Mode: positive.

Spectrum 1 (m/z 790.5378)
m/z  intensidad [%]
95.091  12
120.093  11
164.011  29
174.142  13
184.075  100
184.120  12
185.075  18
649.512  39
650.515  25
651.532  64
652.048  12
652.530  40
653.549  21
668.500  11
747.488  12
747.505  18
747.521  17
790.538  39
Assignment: Ion formula probably C45H77NO8P+. Likely class: Glycerophospholipids. Elutes at 495 s.

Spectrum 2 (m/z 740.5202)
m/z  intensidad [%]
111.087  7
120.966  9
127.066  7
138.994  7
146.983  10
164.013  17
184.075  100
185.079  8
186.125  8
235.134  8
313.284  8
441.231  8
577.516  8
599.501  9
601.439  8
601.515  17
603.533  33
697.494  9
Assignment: Composition C41H75NO8P+; not identified further. Elutes at 603 s.

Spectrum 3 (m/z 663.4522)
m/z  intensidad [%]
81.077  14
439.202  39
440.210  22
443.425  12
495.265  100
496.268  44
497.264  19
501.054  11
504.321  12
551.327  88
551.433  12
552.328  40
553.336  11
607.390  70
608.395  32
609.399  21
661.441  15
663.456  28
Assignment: [M+H]+ of C42H63O4P. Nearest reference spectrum Tris(2,4-di-tert-butylphenyl)phosphate, CC(C)(C)c1ccc(OP(=O)(Oc2ccc(C(C)(C)C)cc2C(C)(C)C)Oc2ccc(C(C)(C)C)cc2C(C)(C)C)c(C(C)(C)C)c1; the fit is partial, so an isomer is as likely. Elutes at 631 s.

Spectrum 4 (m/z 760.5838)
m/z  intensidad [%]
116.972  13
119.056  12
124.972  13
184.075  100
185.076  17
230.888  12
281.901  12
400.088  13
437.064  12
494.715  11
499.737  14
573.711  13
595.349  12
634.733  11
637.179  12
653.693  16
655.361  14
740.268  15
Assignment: Fragments are those of a phosphatidylcholine. Mass fits PC 34:1, C42H82NO8P, as [M+H]+. Elutes at 811 s.

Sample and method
Organism or sample type: Mus musculus
Acquired on: maXis
Method: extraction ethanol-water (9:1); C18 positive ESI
Sex: female
Extract: ethanol-water (9:1)
Health: healthy
Genotype: germ free
Data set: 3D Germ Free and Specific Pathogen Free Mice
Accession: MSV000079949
